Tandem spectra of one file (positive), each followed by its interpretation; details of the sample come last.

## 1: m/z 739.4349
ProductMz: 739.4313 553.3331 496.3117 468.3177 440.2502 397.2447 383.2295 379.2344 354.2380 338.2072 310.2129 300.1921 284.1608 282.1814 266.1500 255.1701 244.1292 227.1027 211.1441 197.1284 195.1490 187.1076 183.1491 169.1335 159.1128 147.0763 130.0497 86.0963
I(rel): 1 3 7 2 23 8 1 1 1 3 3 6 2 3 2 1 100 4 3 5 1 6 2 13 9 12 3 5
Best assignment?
Likely formula C34H58N8O10 ([M+H]+, ion C34H59N8O10+). Elutes at 250 s.
Assigned peaks: 739.4313 C34H59N8O10+ (precursor); 244.1292 C10H18N3O4+; 197.1284 C10H17N2O2+; 187.1076 C8H15N2O3+; 169.1335 C9H17N2O+; 159.1128 C7H15N2O2+; 147.0763 C5H11N2O3+; 86.0963 C5H12N+

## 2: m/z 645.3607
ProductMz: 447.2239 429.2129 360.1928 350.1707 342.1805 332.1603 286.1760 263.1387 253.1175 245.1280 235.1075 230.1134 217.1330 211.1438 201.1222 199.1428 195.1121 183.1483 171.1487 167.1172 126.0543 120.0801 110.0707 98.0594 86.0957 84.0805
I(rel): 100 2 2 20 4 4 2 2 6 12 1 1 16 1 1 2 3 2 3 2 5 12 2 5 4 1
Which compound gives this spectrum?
Likely formula C32H48N6O8 ([M+H]+, ion C32H49N6O8+). Elutes at 250 s.
Possible structures for C32H48N6O8 [M+H]+ (probability): CC(C)C(N)C(=O)NC(C(=O)N1CCCC1C(=O)N1CCCC1C(=O)NC(Cc1ccccc1)C(=O)NC(CO)C(=O)O)C(C)C (in silico) (0.09); CCC(N)C(=O)NC(C(=O)N1CCCC1C(=O)N1CCCC1C(=O)NC(Cc1ccccc1)C(=O)NC(CO)C(=O)O)C(C)CC (in silico) (0.05); not listed (0.86)
Assigned peaks: 447.2239 C22H31N4O6+; 350.1707 C17H24N3O5+; 253.1175 C12H17N2O4+; 245.1280 C14H17N2O2+; 217.1330 C13H17N2O+; 126.0543 C6H8NO2+; 120.0801 C8H10N+; 98.0594 C5H8NO+

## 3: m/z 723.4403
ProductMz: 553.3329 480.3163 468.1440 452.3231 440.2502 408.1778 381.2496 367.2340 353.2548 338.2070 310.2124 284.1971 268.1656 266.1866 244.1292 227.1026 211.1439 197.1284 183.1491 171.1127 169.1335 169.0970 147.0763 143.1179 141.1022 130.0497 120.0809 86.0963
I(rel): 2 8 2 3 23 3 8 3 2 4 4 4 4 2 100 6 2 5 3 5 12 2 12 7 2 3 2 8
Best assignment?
Likely formula C34H58N8O9 ([M+H]+, ion C34H59N8O9+). Elutes at 251 s.
Assigned peaks: 440.2502 C20H34N5O6+; 284.1971 C14H26N3O3+; 268.1656 C13H22N3O3+; 244.1292 C10H18N3O4+; 227.1026 C10H15N2O4+; 197.1284 C10H17N2O2+; 171.1127 C8H15N2O2+; 169.1335 C9H17N2O+; 147.0763 C5H11N2O3+; 143.1179 C7H15N2O+; 86.0963 C5H12N+

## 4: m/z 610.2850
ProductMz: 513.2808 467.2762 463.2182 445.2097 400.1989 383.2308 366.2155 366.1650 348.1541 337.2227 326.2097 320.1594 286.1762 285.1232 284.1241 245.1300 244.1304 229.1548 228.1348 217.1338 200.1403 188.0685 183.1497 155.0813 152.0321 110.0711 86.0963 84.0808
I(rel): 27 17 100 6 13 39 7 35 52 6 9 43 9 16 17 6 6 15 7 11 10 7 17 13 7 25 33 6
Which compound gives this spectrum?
Likely formula C29H41N5O8 ([M+Na]+, ion C29H41N5NaO8+). This ion alone may not settle the call. Elutes at 251 s.
Assigned peaks: 383.2308 C21H32N2NaO3+; 366.2155 C20H29N3NaO2+; 326.2097 C19H29NNaO2+; 286.1762 C13H24N3O4+; 285.1232 C16H17N2O3+; 284.1241 C12H18N3O5+; 244.1304 C13H19NNaO2+; 229.1548 C11H21N2O3+; 228.1348 C10H18N3O3+; 217.1338 C13H17N2O+; 188.0685 C9H11NNaO2+; 183.1497 C10H19N2O+; 155.0813 C7H11N2O2+; 152.0321 C5H7NNaO3+; 110.0711 C5H8N3+; 86.0963 C5H12N+; 84.0808 C5H10N+

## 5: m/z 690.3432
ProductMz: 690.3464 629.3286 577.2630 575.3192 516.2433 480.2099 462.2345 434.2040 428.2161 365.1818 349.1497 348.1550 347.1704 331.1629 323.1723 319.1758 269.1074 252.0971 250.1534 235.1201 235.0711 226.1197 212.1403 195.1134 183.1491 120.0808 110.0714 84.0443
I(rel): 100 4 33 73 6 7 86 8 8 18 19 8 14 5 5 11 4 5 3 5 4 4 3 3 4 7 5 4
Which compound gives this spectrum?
Likely formula C30H49N7O10 ([M+Na]+, ion C30H49N7NaO10+). Elutes at 252 s.
Assigned peaks: 690.3464 C30H49N7NaO10+ (precursor); 629.3286 C29H46N6NaO8+ loss of CH3NO2; 575.3192 C28H43N6O7+; 269.1074 C19H13N2+; 235.1201 C14H16N2Na+; 226.1197 C13H17NNaO+; 183.1491 C10H19N2O+; 120.0808 C8H10N+; 110.0714 C5H8N3+; 84.0443 C4H6NO+

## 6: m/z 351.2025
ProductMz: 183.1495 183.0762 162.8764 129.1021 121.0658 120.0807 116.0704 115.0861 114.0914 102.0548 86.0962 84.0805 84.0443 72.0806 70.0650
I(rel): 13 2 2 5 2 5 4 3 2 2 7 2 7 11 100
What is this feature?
The ion is C17H27N4O4+. Elutes at 255 s.
Assigned peaks: 183.1495 C10H19N2O+; 129.1021 C6H13N2O+; 120.0807 C8H10N+; 86.0962 C5H12N+; 84.0443 C4H6NO+; 72.0806 C4H10N+; 70.0650 C4H8N+

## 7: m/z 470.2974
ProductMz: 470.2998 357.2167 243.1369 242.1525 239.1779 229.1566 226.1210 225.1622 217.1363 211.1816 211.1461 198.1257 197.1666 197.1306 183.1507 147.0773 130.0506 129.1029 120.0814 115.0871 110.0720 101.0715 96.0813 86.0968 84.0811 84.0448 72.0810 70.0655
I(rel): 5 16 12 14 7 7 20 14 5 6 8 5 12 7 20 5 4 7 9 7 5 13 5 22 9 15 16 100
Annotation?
Likely formula C22H39N5O6 ([M+H]+, ion C22H40N5O6+). Elutes at 255 s.
Assigned peaks: 470.2998 C22H40N5O6+ (precursor); 357.2167 C21H29N2O3+; 242.1525 C14H18N4+•; 226.1210 C13H14N4+•; 147.0773 C5H11N2O3+; 130.0506 C5H8NO3+; 129.1029 C6H13N2O+; 120.0814 C8H10N+; 115.0871 C5H11N2O+; 110.0720 C5H8N3+; 101.0715 C4H9N2O+; 96.0813 C6H10N+; 86.0968 C5H12N+; 84.0811 C5H10N+; 84.0448 C4H6NO+; 72.0810 C4H10N+; 70.0655 C4H8N+

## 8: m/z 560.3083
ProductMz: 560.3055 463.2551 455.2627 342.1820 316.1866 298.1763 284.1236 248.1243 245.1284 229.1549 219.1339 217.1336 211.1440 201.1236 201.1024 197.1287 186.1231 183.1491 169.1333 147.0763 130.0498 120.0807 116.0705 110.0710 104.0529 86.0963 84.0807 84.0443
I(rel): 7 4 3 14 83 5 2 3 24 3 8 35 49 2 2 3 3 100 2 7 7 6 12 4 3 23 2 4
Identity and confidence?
Likely formula C28H41N5O7 ([M+H]+, ion C28H42N5O7+). Elutes at 255 s.
Possible structures for C28H41N5O7 [M+H]+ (probability): CCC(C)C(NC(=O)C1CCCN1C(=O)C(Cc1ccccc1)NC(=O)C1CCCN1)C(=O)NC(CO)C(=O)O (in silico) (0.13); not listed (0.87)
Assigned peaks: 560.3055 C28H42N5O7+ (precursor); 342.1820 C19H24N3O3+; 316.1866 C14H26N3O5+; 298.1763 C14H24N3O4+; 245.1284 C14H17N2O2+; 219.1339 C9H19N2O4+; 217.1336 C13H17N2O+; 211.1440 C11H19N2O2+; 183.1491 C10H19N2O+; 147.0763 C5H11N2O3+; 130.0498 C5H8NO3+; 120.0807 C8H10N+; 116.0705 C5H10NO2+; 86.0963 C5H12N+; 84.0443 C4H6NO+

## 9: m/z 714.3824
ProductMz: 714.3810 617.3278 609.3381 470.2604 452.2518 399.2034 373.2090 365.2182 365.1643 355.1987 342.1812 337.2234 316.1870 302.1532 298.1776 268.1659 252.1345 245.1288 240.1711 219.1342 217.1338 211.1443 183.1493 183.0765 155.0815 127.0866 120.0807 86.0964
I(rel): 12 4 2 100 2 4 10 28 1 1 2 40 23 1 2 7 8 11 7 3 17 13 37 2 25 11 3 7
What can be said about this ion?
Likely formula C35H51N7O9 ([M+H]+, ion C35H52N7O9+). Likely class: Polypeptides. Elutes at 256 s.
Possible structures for C35H51N7O9 [M+H]+ (probability): CCC(C)C(NC(=O)C1CCCN1C(=O)CNC(=O)C1CCCN1C(=O)C(Cc1ccccc1)NC(=O)C1CCCN1)C(=O)NC(CO)C(=O)O (in silico) (0.13); not listed (0.87)
Assigned peaks: 714.3810 C35H52N7O9+ (precursor); 617.3278 C30H45N6O8+ loss of C5H7NO; 470.2604 C21H36N5O7+; 373.2090 C16H29N4O6+; 268.1659 C13H22N3O3+; 252.1345 C12H18N3O3+; 245.1288 C14H17N2O2+; 240.1711 C12H22N3O2+; 217.1338 C13H17N2O+; 211.1443 C11H19N2O2+; 183.1493 C10H19N2O+; 155.0815 C7H11N2O2+; 127.0866 C6H11N2O+; 86.0964 C5H12N+

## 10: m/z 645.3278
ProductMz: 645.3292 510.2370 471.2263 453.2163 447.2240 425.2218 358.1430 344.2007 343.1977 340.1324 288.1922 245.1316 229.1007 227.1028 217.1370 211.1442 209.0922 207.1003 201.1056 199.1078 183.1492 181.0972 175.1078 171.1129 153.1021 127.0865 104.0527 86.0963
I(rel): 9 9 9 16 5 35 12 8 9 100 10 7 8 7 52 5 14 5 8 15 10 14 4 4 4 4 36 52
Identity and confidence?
Likely formula C28H48N6O9S ([M+H]+, ion C28H49N6O9S+). Elutes at 256 s.
Possible structures for C28H48N6O9S [M+H]+ (probability): CCC(C)C(NC(=O)C(CCSC)NC(=O)C1CCCN1C(=O)C(N)CCC(=O)O)C(=O)NCC(=O)NC(C(=O)O)C(C)C (0.30); CSCCC(NC(=O)C1CCCN1C(=O)C(N)CCC(=O)O)C(=O)NC(CC(C)C)C(=O)NCC(=O)NC(C(=O)O)C(C)C (in silico) (0.06); not listed (0.64)
Assigned peaks: 645.3292 C28H49N6O9S+ (precursor); 510.2370 C23H36N5O6S+; 471.2263 C21H35N4O6S+; 358.1430 C15H24N3O5S+; 288.1922 C13H26N3O4+; 227.1028 C10H15N2O4+; 217.1370 C10H21N2OS+; 211.1442 C11H19N2O2+; 209.0922 C10H13N2O3+; 201.1056 C9H17N2OS+; 199.1078 C9H15N2O3+; 183.1492 C10H19N2O+; 181.0972 C9H13N2O2+; 175.1078 C7H15N2O3+; 171.1129 C8H15N2O2+; 153.1021 C8H13N2O+; 127.0865 C6H11N2O+; 104.0527 C4H10NS+; 86.0963 C5H12N+

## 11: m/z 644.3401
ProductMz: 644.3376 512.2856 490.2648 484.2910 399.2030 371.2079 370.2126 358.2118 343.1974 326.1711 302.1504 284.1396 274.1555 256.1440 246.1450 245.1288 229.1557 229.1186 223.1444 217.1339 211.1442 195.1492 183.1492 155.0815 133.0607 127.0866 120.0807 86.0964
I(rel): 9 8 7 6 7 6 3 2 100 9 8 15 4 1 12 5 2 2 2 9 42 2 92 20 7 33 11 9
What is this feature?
Likely formula C31H45N7O8 ([M+H]+, ion C31H46N7O8+). Elutes at 257 s.
Assigned peaks: 644.3376 C31H46N7O8+ (precursor); 512.2856 C27H38N5O5+; 490.2648 C24H36N5O6+; 343.1974 C15H27N4O5+; 302.1504 C16H20N3O3+; 284.1396 C16H18N3O2+; 245.1288 C14H17N2O2+; 217.1339 C13H17N2O+; 211.1442 C11H19N2O2+; 183.1492 C10H19N2O+; 155.0815 C7H11N2O2+; 133.0607 C4H9N2O3+; 127.0866 C6H11N2O+; 120.0807 C8H10N+; 86.0964 C5H12N+

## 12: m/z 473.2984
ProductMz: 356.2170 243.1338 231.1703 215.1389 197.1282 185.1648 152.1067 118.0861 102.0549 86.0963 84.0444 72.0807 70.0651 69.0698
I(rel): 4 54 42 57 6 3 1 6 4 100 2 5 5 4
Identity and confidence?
Likely formula C22H40N4O7 ([M+H]+, ion C22H41N4O7+). Elutes at 259 s.
Assigned peaks: 356.2170 C17H30N3O5+; 243.1338 C11H19N2O4+; 231.1703 C11H23N2O3+; 215.1389 C10H19N2O3+; 197.1282 C10H17N2O2+; 118.0861 C5H12NO2+; 102.0549 C4H8NO2+; 86.0963 C5H12N+; 72.0807 C4H10N+; 70.0651 C4H8N+

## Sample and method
Sample origin: Escherichia coli
Instrument: Orbitrap ID-X
Preparation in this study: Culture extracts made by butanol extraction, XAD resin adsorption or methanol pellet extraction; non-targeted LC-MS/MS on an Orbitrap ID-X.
Extract: methanol pellet extraction
Method: Orbitrap ID-X LC-MS/MS
Medium: LB
Title: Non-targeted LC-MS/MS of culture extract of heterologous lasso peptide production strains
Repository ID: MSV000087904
